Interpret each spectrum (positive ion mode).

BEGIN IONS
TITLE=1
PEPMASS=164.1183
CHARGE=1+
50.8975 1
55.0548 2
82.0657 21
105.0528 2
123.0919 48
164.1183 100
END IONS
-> Ion formula C9H14N3+; adduct and structure open. Confidence 1.00. Retention time: 5 s.
Annotated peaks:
- 164.1183: C9H14N3+ (precursor)
- 123.0919: C7H11N2+ (C2H3N lost)
- 82.0657: C5H8N+ (C4H6N2 lost)
- 55.0548: C4H7+ (C5H7N3 lost)

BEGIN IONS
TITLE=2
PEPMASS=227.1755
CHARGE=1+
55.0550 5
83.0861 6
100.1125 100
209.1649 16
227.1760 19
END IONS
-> Ion formula C12H23N2O2+; adduct and structure open. Confidence 1.00. Retention time: 51 s.
Annotated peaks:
- 227.1760: C12H23N2O2+ (precursor)
- 209.1649: C12H21N2O+ (H2O lost)
- 100.1125: C6H14N+ (C6H9NO2 lost)
- 83.0861: C6H11+ (C6H12N2O2 lost)
- 55.0550: C4H7+ (C8H16N2O2 lost)

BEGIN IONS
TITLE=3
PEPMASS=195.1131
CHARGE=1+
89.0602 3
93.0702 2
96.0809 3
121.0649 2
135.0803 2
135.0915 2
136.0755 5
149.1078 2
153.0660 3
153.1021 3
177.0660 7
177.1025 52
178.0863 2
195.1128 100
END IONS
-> Ion formula C10H15N2O2+; adduct and structure open. Confidence 1.00. Retention time: 53 s.
Annotated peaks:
- 195.1128: C10H15N2O2+ (precursor)
- 178.0863: C10H12NO2+ (NH3 lost)
- 177.1025: C10H13N2O+ (H2O lost)
- 153.1021: C8H13N2O+ (C2H2O lost)
- 153.0660: C7H9N2O2+ (C3H6 lost)
- 136.0755: C8H10NO+ (C2H5NO lost)
- 135.0915: C8H11N2+ (C2H4O2 lost)
- 135.0803: C9H11O+ (CH4N2O lost)
- 96.0809: C6H10N+ (C4H5NO2 lost)
Ranked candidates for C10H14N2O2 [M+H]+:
- Laccarin, CC(O)=C1C(O)=NC2C1=NCCC2C, p=0.11
- not listed, p=0.89

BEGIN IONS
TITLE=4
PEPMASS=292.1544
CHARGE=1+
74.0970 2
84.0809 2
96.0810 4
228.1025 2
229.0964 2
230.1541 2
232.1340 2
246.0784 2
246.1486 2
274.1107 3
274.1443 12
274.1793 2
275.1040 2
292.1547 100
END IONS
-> Ion formula C16H22NO4+; adduct and structure open. Confidence 0.95. Retention time: 75 s.
Annotated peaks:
- 292.1547: C16H22NO4+ (precursor)
- 274.1443: C16H20NO3+ (H2O lost)
- 232.1340: C14H18NO2+ (C2H4O2 lost)
- 230.1541: C15H20NO+ (CH2O3 lost)
- 228.1025: C14H14NO2+ (C2H8O2 lost)
- 96.0810: C6H10N+ (C10H12O4 lost)
- 84.0809: C5H10N+
- 74.0970: C4H12N+

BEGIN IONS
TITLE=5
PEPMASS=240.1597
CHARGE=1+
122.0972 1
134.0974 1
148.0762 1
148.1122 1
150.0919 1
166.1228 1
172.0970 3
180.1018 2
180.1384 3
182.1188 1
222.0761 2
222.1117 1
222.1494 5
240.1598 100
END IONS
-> Ion formula C13H22NO3+; adduct and structure open. Confidence 0.95. Retention time: 53 s.
Annotated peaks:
- 240.1598: C13H22NO3+ (precursor)
- 222.1494: C13H20NO2+ (H2O lost)
- 182.1188: C10H16NO2+ (C3H6O lost)
- 180.1384: C11H18NO+ (C2H4O2 lost)
- 180.1018: C10H14NO2+ (C3H8O lost)
- 172.0970: C8H14NO3+ (C5H8 lost)
- 166.1228: C10H16NO+ (C3H6O2 lost)
- 150.0919: C9H12NO+ (C4H10O2 lost)
- 148.1122: C10H14N+ (C3H8O3 lost)
- 134.0974: C9H12N+ (C4H10O3 lost)
- 122.0972: C8H12N+ (C5H10O3 lost)

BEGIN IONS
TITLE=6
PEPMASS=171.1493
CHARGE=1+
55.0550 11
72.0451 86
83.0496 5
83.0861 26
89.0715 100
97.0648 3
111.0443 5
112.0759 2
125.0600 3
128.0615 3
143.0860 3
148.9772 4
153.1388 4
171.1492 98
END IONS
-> C9H19N2O+; most likely C9H18N2O as [M+H]+. No structure assigned. Confidence 0.89. Retention time: 79 s.
Annotated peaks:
- 171.1492: C9H19N2O+ (precursor)
- 89.0715: C3H9N2O+ (C6H10 lost)
- 83.0861: C6H11+ (C3H8N2O lost)
- 83.0496: C5H7O+ (C4H12N2 lost)
- 72.0451: C3H6NO+ (C6H13N lost)
- 55.0550: C4H7+ (C5H12N2O lost)
Ranked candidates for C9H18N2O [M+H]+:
- 3-Cyclohexyl-1,1-dimethylurea, CN(C)C(=O)NC1CCCCC1, p=0.14
- not listed, p=0.86

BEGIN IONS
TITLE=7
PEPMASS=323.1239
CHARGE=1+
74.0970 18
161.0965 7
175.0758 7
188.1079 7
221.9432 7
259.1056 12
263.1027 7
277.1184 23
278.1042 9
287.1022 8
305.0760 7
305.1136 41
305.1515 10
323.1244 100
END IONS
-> Tentative composition C15H19N2O6+. Confidence 0.55. Retention time: 77 s.
Annotated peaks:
- 323.1244: C15H19N2O6+ (precursor)
- 305.1136: C15H17N2O5+ (H2O lost)
- 278.1042: C14H16NO5+ (CH3NO lost)
- 277.1184: C14H17N2O4+ (CH2O2 lost)
- 263.1027: C13H15N2O4+ (C2H4O2 lost)
- 259.1056: C11H17NO6+•
- 188.1079: C12H14NO+ (C3H5NO5 lost)
- 175.0758: C11H11O2+ (C4H8N2O4 lost)
- 161.0965: C11H13O+ (C4H6N2O5 lost)
- 74.0970: C4H12N+

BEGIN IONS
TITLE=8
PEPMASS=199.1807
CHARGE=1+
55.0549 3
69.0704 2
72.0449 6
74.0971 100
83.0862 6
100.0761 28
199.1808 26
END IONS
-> C11H23N2O+; most likely C11H22N2O as [M+H]+. No structure assigned. Class: Organic carbonic acids and derivatives. Confidence 0.96. Retention time: 28 s.
Annotated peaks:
- 199.1808: C11H23N2O+ (precursor)
- 100.0761: C5H10NO+ (C6H13N lost)
- 83.0862: C6H11+ (C5H12N2O lost)
- 74.0971: C4H12N+ (C7H11NO lost)
- 72.0449: C3H6NO+ (C8H17N lost)
Ranked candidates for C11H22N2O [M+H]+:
- 3-cyclohexyl-1,1-diethylurea, CCN(CC)C(=O)NC1CCCCC1, p=0.20
- not listed, p=0.80

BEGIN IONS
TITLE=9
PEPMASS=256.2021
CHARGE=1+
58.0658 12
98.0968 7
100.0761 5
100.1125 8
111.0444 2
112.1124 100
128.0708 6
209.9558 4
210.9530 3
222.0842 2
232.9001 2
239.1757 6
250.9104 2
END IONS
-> C13H26N3O2+; most likely C13H25N3O2 as [M+H]+. No structure assigned. Confidence 0.83. Retention time: 52 s.
Annotated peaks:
- 239.1757: C13H23N2O2+ (NH3 lost)
- 128.0708: C6H10NO2+ (C7H16N2 lost)
- 112.1124: C7H14N+ (C6H12N2O2 lost)
- 100.1125: C6H14N+ (C7H12N2O2 lost)
- 100.0761: C5H10NO+ (C8H16N2O lost)
- 98.0968: C6H12N+ (C7H14N2O2 lost)
- 58.0658: C3H8N+ (C10H18N2O2 lost)

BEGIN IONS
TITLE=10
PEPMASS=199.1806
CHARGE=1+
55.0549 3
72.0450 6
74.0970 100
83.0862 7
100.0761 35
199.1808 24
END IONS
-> C11H23N2O+; most likely C11H22N2O as [M+H]+. No structure assigned. Class: Organic carbonic acids and derivatives. Confidence 0.96. Retention time: 23 s.
Annotated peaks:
- 199.1808: C11H23N2O+ (precursor)
- 100.0761: C5H10NO+ (C6H13N lost)
- 83.0862: C6H11+ (C5H12N2O lost)
- 74.0970: C4H12N+ (C7H11NO lost)
- 72.0450: C3H6NO+ (C8H17N lost)
Ranked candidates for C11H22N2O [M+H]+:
- 3-cyclohexyl-1,1-diethylurea, CCN(CC)C(=O)NC1CCCCC1, p=0.20
- not listed, p=0.80

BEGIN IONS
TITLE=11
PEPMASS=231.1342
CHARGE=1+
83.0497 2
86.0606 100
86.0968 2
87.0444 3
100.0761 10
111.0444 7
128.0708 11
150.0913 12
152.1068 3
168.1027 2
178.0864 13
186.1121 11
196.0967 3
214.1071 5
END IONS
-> C10H19N2O4+; most likely C10H18N2O4 as [M+H]+. No structure assigned. Class: Carboxylic acids and derivatives. Confidence 0.94. Retention time: 71 s.
Annotated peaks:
- 186.1121: C9H16NO3+ (CH3NO lost)
- 178.0864: C10H12NO2+ (2 H2O + NH3 lost)
- 150.0913: C9H12NO+ (CH7NO3 lost)
- 128.0708: C6H10NO2+ (C4H9NO2 lost)
- 111.0444: C6H7O2+ (C4H12N2O2 lost)
- 100.0761: C5H10NO+ (C5H9NO3 lost)
- 86.0606: C4H8NO+ (C6H11NO3 lost)

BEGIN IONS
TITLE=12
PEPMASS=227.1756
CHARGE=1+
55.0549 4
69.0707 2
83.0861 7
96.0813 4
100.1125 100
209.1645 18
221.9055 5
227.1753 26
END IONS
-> Ion formula C12H23N2O2+; adduct and structure open. Confidence 0.99. Retention time: 24 s.
Annotated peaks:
- 227.1753: C12H23N2O2+ (precursor)
- 100.1125: C6H14N+ (C6H9NO2 lost)
- 83.0861: C6H11+ (C6H12N2O2 lost)
Ranked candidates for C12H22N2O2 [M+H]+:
- 1,8-diazacyclotetradecane-2,7-dione, O=C1CCCCC(=O)NCCCCCCN1, p=0.38
- not listed, p=0.62

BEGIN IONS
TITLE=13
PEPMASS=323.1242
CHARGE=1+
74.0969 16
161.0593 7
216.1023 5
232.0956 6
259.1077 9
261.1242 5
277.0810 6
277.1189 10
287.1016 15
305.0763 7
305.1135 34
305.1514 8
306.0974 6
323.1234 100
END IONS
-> Ion formula C15H19N2O6+; adduct and structure open. Confidence 0.96. Retention time: 60 s.
Annotated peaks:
- 323.1234: C15H19N2O6+ (precursor)
- 306.0974: C15H16NO6+ (NH3 lost)
- 305.1135: C15H17N2O5+ (H2O lost)
- 277.1189: C14H17N2O4+ (CH2O2 lost)
- 261.1242: C14H17N2O3+ (CH2O3 lost)
- 259.1077: C14H15N2O3+ (CH2O2 + H2O lost)
- 216.1023: C13H14NO2+ (C2H5NO4 lost)
- 161.0593: C10H9O2+ (C5H10N2O4 lost)
- 74.0969: C4H12N+

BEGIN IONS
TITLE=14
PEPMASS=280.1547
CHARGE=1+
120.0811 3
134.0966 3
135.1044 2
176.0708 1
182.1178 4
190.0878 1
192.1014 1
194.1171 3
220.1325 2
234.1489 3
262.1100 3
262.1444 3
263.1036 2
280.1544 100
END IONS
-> Ion formula C15H22NO4+; adduct and structure open. Confidence 0.99. Retention time: 62 s.
Annotated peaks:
- 280.1544: C15H22NO4+ (precursor)
- 262.1444: C15H20NO3+ (H2O lost)
- 234.1489: C14H20NO2+ (CH2O2 lost)
- 190.0878: C11H12NO2+ (C4H10O2 lost)
- 182.1178: C10H16NO2+ (C5H6O2 lost)
- 176.0708: C10H10NO2+ (C5H12O2 lost)
- 135.1044: C9H13N+•
- 134.0966: C9H12N+ (C6H10O4 lost)
- 120.0811: C8H10N+ (C7H12O4 lost)

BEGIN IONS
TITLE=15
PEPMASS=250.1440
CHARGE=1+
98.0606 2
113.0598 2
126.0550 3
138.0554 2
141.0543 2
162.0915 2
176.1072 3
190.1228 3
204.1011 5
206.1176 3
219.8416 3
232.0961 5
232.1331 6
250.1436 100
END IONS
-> Ion formula C14H20NO3+; adduct and structure open. Confidence 1.00. Retention time: 69 s.
Annotated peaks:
- 250.1436: C14H20NO3+ (precursor)
- 232.1331: C14H18NO2+ (H2O lost)
- 206.1176: C12H16NO2+ (C2H4O lost)
- 190.1228: C12H16NO+ (C2H4O2 lost)
- 176.1072: C11H14NO+ (C3H6O2 lost)
- 162.0915: C10H12NO+ (C4H8O2 lost)
- 141.0543: C7H9O3+ (C7H11N lost)
- 138.0554: C7H8NO2+ (C7H12O lost)
- 126.0550: C6H8NO2+ (C8H12O lost)
- 113.0598: C6H9O2+ (C8H11NO lost)
- 98.0606: C5H8NO+ (C9H12O2 lost)

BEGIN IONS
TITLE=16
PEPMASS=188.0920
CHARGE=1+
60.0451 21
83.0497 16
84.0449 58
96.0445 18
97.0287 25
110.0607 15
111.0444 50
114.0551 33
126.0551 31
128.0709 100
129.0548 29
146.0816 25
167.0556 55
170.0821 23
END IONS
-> Ion formula C8H14NO4+; adduct and structure open. Confidence 1.00. Retention time: 68 s.
Annotated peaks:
- 170.0821: C8H12NO3+ (H2O lost)
- 146.0816: C6H12NO3+ (C2H2O lost)
- 129.0548: C6H9O3+ (C2H5NO lost)
- 128.0709: C6H10NO2+ (C2H4O2 lost)
- 126.0551: C6H8NO2+ (C2H6O2 lost)
- 114.0551: C5H8NO2+ (C3H6O2 lost)
- 111.0444: C6H7O2+ (C2H7NO2 lost)
- 110.0607: C6H8NO+ (C2H6O3 lost)
- 97.0287: C5H5O2+ (C3H9NO2 lost)
- 96.0445: C5H6NO+ (C3H8O3 lost)
- 84.0449: C4H6NO+ (C4H8O3 lost)
- 83.0497: C5H7O+ (C3H7NO3 lost)
- 60.0451: C2H6NO+ (C6H8O3 lost)

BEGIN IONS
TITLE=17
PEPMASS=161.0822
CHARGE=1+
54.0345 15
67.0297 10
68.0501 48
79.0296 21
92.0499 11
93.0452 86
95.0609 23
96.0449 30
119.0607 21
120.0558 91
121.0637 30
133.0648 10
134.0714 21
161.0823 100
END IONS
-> Ion formula C8H9N4+; adduct and structure open. Confidence 1.00. Retention time: 3 s.
Annotated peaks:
- 161.0823: C8H9N4+ (precursor)
- 134.0714: C7H8N3+ (HCN lost)
- 133.0648: C7H7N3+•
- 121.0637: C6H7N3+•
- 120.0558: C6H6N3+ (C2H3N lost)
- 119.0607: C7H7N2+ (CH2N2 lost)
- 95.0609: C5H7N2+ (C3H2N2 lost)
- 93.0452: C5H5N2+ (C3H4N2 lost)
- 92.0499: C6H6N+ (C2H3N3 lost)
- 79.0296: C4H3N2+ (C4H6N2 lost)
- 68.0501: C4H6N+ (C4H3N3 lost)
- 67.0297: C3H3N2+ (C5H6N2 lost)
- 54.0345: C3H4N+ (C5H5N3 lost)

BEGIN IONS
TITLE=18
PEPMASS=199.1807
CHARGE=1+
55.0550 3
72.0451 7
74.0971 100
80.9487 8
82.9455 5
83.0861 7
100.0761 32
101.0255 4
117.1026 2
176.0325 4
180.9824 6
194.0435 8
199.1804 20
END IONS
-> C11H23N2O+; most likely C11H22N2O as [M+H]+. No structure assigned. Class: Organic carbonic acids and derivatives. Confidence 0.93. Retention time: 46 s.
Annotated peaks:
- 199.1804: C11H23N2O+ (precursor)
- 100.0761: C5H10NO+ (C6H13N lost)
- 83.0861: C6H11+ (C5H12N2O lost)
- 74.0971: C4H12N+ (C7H11NO lost)
- 72.0451: C3H6NO+ (C8H17N lost)
Ranked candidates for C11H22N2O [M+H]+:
- 3-cyclohexyl-1,1-diethylurea, CCN(CC)C(=O)NC1CCCCC1, p=0.20
- not listed, p=0.80

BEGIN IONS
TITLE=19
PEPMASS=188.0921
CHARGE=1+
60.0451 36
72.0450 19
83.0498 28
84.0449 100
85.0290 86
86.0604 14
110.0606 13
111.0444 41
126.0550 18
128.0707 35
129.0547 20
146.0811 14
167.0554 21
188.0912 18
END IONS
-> Ion formula C8H14NO4+; adduct and structure open. Class: Organooxygen compounds. Confidence 1.00. Retention time: 56 s.
Annotated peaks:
- 188.0912: C8H14NO4+ (precursor)
- 146.0811: C6H12NO3+ (C2H2O lost)
- 129.0547: C6H9O3+ (C2H5NO lost)
- 128.0707: C6H10NO2+ (C2H4O2 lost)
- 126.0550: C6H8NO2+ (C2H6O2 lost)
- 111.0444: C6H7O2+ (C2H7NO2 lost)
- 110.0606: C6H8NO+ (C2H6O3 lost)
- 86.0604: C4H8NO+ (C4H6O3 lost)
- 85.0290: C4H5O2+ (C4H9NO2 lost)
- 84.0449: C4H6NO+ (C4H8O3 lost)
- 83.0498: C5H7O+ (C3H7NO3 lost)
- 72.0450: C3H6NO+ (C5H8O3 lost)
- 60.0451: C2H6NO+ (C6H8O3 lost)

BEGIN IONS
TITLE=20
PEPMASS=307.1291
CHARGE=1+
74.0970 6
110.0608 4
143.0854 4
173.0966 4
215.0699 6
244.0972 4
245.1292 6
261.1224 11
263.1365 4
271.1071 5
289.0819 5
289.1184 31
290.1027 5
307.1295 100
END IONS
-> Ion formula C15H19N2O5+; adduct and structure open. Confidence 0.95. Retention time: 79 s.
Annotated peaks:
- 307.1295: C15H19N2O5+ (precursor)
- 290.1027: C15H16NO5+ (NH3 lost)
- 289.1184: C15H17N2O4+ (H2O lost)
- 245.1292: C14H17N2O2+ (CH2O3 lost)
- 244.0972: C14H14NO3+ (CH5NO2 lost)
- 173.0966: C12H13O+ (C3H6N2O4 lost)
- 143.0854: C11H11+ (C4H8N2O5 lost)
- 110.0608: C6H8NO+ (C9H11NO4 lost)
- 74.0970: C4H12N+

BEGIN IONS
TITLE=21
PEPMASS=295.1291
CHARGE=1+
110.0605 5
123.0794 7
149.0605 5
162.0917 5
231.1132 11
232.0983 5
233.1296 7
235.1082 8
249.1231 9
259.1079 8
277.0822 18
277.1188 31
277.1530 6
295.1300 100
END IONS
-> Ion formula C14H19N2O5+; adduct and structure open. Confidence 1.00. Retention time: 66 s.
Annotated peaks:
- 295.1300: C14H19N2O5+ (precursor)
- 277.1188: C14H17N2O4+ (H2O lost)
- 259.1079: C14H15N2O3+ (2 H2O lost)
- 235.1082: C12H15N2O3+ (C2H4O2 lost)
- 233.1296: C13H17N2O2+ (CH2O3 lost)
- 232.0983: C13H14NO3+ (CH5NO2 lost)
- 231.1132: C13H15N2O2+ (CH2O2 + H2O lost)
- 162.0917: C10H12NO+ (C4H7NO4 lost)
- 149.0605: C9H9O2+ (C5H10N2O3 lost)
- 110.0605: C6H8NO+ (C8H11NO4 lost)

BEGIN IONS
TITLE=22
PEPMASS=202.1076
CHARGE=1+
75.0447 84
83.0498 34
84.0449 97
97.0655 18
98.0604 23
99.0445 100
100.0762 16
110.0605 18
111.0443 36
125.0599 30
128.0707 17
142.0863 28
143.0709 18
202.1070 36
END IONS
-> Ion formula C9H16NO4+; adduct and structure open. Confidence 1.00. Retention time: 68 s.
Annotated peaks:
- 202.1070: C9H16NO4+ (precursor)
- 143.0709: C7H11O3+ (C2H5NO lost)
- 142.0863: C7H12NO2+ (C2H4O2 lost)
- 128.0707: C6H10NO2+ (C3H6O2 lost)
- 125.0599: C7H9O2+ (C2H7NO2 lost)
- 111.0443: C6H7O2+ (C3H9NO2 lost)
- 110.0605: C6H8NO+ (C3H8O3 lost)
- 100.0762: C5H10NO+ (C4H6O3 lost)
- 99.0445: C5H7O2+ (C4H9NO2 lost)
- 98.0604: C5H8NO+ (C4H8O3 lost)
- 97.0655: C6H9O+ (C3H7NO3 lost)
- 84.0449: C4H6NO+ (C5H10O3 lost)
- 83.0498: C5H7O+ (C4H9NO3 lost)
- 75.0447: C3H7O2+ (C6H9NO2 lost)

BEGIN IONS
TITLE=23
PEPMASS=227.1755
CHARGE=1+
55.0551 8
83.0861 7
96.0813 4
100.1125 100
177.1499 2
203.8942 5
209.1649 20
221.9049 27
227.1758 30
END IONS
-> Ion formula C12H23N2O2+; adduct and structure open. Confidence 0.99. Retention time: 19 s.
Annotated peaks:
- 227.1758: C12H23N2O2+ (precursor)
- 209.1649: C12H21N2O+ (H2O lost)
- 100.1125: C6H14N+ (C6H9NO2 lost)
- 96.0813: C6H10N+ (C6H13NO2 lost)
- 83.0861: C6H11+ (C6H12N2O2 lost)
- 55.0551: C4H7+ (C8H16N2O2 lost)
Ranked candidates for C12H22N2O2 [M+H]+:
- 1,8-diazacyclotetradecane-2,7-dione, O=C1CCCCC(=O)NCCCCCCN1, p=0.38
- not listed, p=0.62

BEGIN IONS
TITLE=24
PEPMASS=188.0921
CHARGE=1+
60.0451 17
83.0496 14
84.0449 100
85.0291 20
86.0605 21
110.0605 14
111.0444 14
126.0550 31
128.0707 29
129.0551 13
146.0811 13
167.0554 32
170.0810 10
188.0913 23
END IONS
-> Ion formula C8H14NO4+; adduct and structure open. Class: Organooxygen compounds. Confidence 1.00. Retention time: 61 s.
Annotated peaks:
- 188.0913: C8H14NO4+ (precursor)
- 170.0810: C8H12NO3+ (H2O lost)
- 146.0811: C6H12NO3+ (C2H2O lost)
- 129.0551: C6H9O3+ (C2H5NO lost)
- 128.0707: C6H10NO2+ (C2H4O2 lost)
- 126.0550: C6H8NO2+ (C2H6O2 lost)
- 111.0444: C6H7O2+ (C2H7NO2 lost)
- 110.0605: C6H8NO+ (C2H6O3 lost)
- 86.0605: C4H8NO+ (C4H6O3 lost)
- 85.0291: C4H5O2+ (C4H9NO2 lost)
- 84.0449: C4H6NO+ (C4H8O3 lost)
- 83.0496: C5H7O+ (C3H7NO3 lost)
- 60.0451: C2H6NO+ (C6H8O3 lost)

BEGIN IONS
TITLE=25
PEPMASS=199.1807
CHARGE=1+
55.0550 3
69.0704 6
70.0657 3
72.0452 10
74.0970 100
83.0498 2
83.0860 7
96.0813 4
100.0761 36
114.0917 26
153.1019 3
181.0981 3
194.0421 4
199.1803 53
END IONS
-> C11H23N2O+; most likely C11H22N2O as [M+H]+. No structure assigned. Class: Organic carbonic acids and derivatives. Confidence 0.92. Retention time: 67 s.
Annotated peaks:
- 199.1803: C11H23N2O+ (precursor)
- 114.0917: C6H12NO+ (C5H11N lost)
- 100.0761: C5H10NO+ (C6H13N lost)
- 83.0860: C6H11+ (C5H12N2O lost)
- 74.0970: C4H12N+ (C7H11NO lost)
- 72.0452: C3H6NO+ (C8H17N lost)
- 69.0704: C5H9+ (C6H14N2O lost)
Ranked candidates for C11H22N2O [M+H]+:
- 3-cyclohexyl-1,1-diethylurea, CCN(CC)C(=O)NC1CCCCC1, p=0.20
- not listed, p=0.80

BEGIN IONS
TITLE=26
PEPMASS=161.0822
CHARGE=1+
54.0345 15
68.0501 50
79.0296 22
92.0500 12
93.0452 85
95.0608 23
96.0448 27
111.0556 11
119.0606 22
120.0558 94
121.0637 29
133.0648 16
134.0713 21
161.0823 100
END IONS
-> Ion formula C8H9N4+; adduct and structure open. Confidence 1.00. Retention time: 14 s.
Annotated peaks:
- 161.0823: C8H9N4+ (precursor)
- 134.0713: C7H8N3+ (HCN lost)
- 133.0648: C7H7N3+•
- 121.0637: C6H7N3+•
- 120.0558: C6H6N3+ (C2H3N lost)
- 119.0606: C7H7N2+ (CH2N2 lost)
- 95.0608: C5H7N2+ (C3H2N2 lost)
- 93.0452: C5H5N2+ (C3H4N2 lost)
- 92.0500: C6H6N+ (C2H3N3 lost)
- 79.0296: C4H3N2+ (C4H6N2 lost)
- 68.0501: C4H6N+ (C4H3N3 lost)
- 54.0345: C3H4N+ (C5H5N3 lost)

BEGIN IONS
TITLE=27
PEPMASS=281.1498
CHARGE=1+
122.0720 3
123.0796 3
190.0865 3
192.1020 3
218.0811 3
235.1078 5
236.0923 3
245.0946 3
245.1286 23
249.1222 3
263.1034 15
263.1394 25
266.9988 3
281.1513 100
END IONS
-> Ion formula C14H21N2O4+; adduct and structure open. Confidence 0.95. Retention time: 73 s.
Annotated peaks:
- 281.1513: C14H21N2O4+ (precursor)
- 263.1394: C14H19N2O3+ (H2O lost)
- 245.1286: C14H17N2O2+ (2 H2O lost)
- 236.0923: C12H14NO4+ (C2H7N lost)
- 235.1078: C12H15N2O3+ (C2H6O lost)
- 218.0811: C12H12NO3+ (C2H9NO lost)
- 192.1020: C11H14NO2+ (C3H7NO2 lost)
- 190.0865: C11H12NO2+ (C3H9NO2 lost)

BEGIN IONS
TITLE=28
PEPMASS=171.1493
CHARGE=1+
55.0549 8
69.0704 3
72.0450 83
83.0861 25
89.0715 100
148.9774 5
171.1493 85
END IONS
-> C9H19N2O+; most likely C9H18N2O as [M+H]+. No structure assigned. Confidence 0.90. Retention time: 26 s.
Annotated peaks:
- 171.1493: C9H19N2O+ (precursor)
- 89.0715: C3H9N2O+ (C6H10 lost)
- 83.0861: C6H11+ (C3H8N2O lost)
- 72.0450: C3H6NO+ (C6H13N lost)
- 55.0549: C4H7+ (C5H12N2O lost)
Ranked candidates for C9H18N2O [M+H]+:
- 3-Cyclohexyl-1,1-dimethylurea, CN(C)C(=O)NC1CCCCC1, p=0.14
- not listed, p=0.86

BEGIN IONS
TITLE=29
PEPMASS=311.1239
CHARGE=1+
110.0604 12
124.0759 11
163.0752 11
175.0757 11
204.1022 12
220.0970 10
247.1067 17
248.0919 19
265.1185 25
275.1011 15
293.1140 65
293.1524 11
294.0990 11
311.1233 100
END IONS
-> Ion formula C14H19N2O6+; adduct and structure open. Confidence 0.98. Retention time: 77 s.
Annotated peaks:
- 311.1233: C14H19N2O6+ (precursor)
- 294.0990: C14H16NO6+ (NH3 lost)
- 293.1140: C14H17N2O5+ (H2O lost)
- 265.1185: C13H17N2O4+ (CH2O2 lost)
- 248.0919: C13H14NO4+ (CH5NO2 lost)
- 220.0970: C12H14NO3+ (C2H5NO3 lost)
- 204.1022: C12H14NO2+ (C2H5NO4 lost)
- 175.0757: C11H11O2+ (C3H8N2O4 lost)
- 163.0752: C10H11O2+ (C4H8N2O4 lost)
- 124.0759: C7H10NO+ (C7H9NO5 lost)
- 110.0604: C6H8NO+

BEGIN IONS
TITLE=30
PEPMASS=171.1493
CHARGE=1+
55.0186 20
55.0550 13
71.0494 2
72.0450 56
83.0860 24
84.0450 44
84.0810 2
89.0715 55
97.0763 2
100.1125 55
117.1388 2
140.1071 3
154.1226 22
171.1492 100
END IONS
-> C9H19N2O+; most likely C9H18N2O as [M+H]+. No structure assigned. Confidence 0.79. Retention time: 52 s.
Annotated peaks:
- 171.1492: C9H19N2O+ (precursor)
- 154.1226: C9H16NO+ (NH3 lost)
- 140.1071: C8H14NO+ (CH5N lost)
- 117.1388: C6H17N2+ (C3H2O lost)
- 100.1125: C6H14N+ (C3H5NO lost)
- 97.0763: C5H9N2+ (C4H10O lost)
- 89.0715: C3H9N2O+ (C6H10 lost)
- 84.0450: C4H6NO+ (C5H13N lost)
- 83.0860: C6H11+ (C3H8N2O lost)
- 72.0450: C3H6NO+ (C6H13N lost)
- 55.0550: C4H7+ (C5H12N2O lost)
- 55.0186: C3H3O+ (C6H16N2 lost)

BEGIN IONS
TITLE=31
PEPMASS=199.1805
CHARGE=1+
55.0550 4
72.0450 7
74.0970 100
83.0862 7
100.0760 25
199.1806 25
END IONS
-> C11H23N2O+; most likely C11H22N2O as [M+H]+. No structure assigned. Class: Organic carbonic acids and derivatives. Confidence 0.96. Retention time: 6 s.
Annotated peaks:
- 199.1806: C11H23N2O+ (precursor)
- 100.0760: C5H10NO+ (C6H13N lost)
- 83.0862: C6H11+ (C5H12N2O lost)
- 74.0970: C4H12N+ (C7H11NO lost)
- 72.0450: C3H6NO+ (C8H17N lost)
- 55.0550: C4H7+ (C7H16N2O lost)
Ranked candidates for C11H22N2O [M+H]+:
- 3-cyclohexyl-1,1-diethylurea, CCN(CC)C(=O)NC1CCCCC1, p=0.20
- not listed, p=0.80

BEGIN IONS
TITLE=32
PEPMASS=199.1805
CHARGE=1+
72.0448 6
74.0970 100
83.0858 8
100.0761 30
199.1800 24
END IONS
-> C11H23N2O+; most likely C11H22N2O as [M+H]+. No structure assigned. Class: Organic carbonic acids and derivatives. Confidence 0.96. Retention time: 12 s.
Annotated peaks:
- 199.1800: C11H23N2O+ (precursor)
- 100.0761: C5H10NO+ (C6H13N lost)
- 83.0858: C6H11+ (C5H12N2O lost)
- 74.0970: C4H12N+ (C7H11NO lost)
- 72.0448: C3H6NO+ (C8H17N lost)
Ranked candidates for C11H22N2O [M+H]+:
- 3-cyclohexyl-1,1-diethylurea, CCN(CC)C(=O)NC1CCCCC1, p=0.20
- not listed, p=0.80

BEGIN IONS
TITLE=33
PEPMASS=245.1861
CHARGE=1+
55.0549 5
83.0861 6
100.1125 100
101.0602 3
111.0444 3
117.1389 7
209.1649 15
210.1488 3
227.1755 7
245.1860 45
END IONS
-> C12H25N2O3+; most likely C12H24N2O3 as [M+H]+. No structure assigned. Confidence 0.99. Retention time: 75 s.
Annotated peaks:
- 245.1860: C12H25N2O3+ (precursor)
- 227.1755: C12H23N2O2+ (H2O lost)
- 209.1649: C12H21N2O+ (2 H2O lost)
- 117.1389: C6H17N2+ (C6H8O3 lost)
- 100.1125: C6H14N+ (C6H11NO3 lost)
- 83.0861: C6H11+ (C6H14N2O3 lost)
- 55.0549: C4H7+ (C8H18N2O3 lost)
Ranked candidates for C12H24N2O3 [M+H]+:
- 6-(6-aminohexylamino)-6-oxohexanoic acid, NCCCCCCNC(=O)CCCCC(=O)O (in silico), p=0.22
- not listed, p=0.78

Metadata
Source given for the study: environmental samples
Mass spectrometer: Q Exactive HF
Preparation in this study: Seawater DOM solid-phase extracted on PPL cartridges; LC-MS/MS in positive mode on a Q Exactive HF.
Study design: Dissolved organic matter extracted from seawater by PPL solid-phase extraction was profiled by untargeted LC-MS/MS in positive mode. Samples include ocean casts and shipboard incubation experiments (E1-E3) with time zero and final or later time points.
Setting: incubation experiment E1
Material: seawater dissolved organic matter
Method: LC-MS/MS positive mode, Q Exactive HF
Extract: PPL solid-phase extraction
Data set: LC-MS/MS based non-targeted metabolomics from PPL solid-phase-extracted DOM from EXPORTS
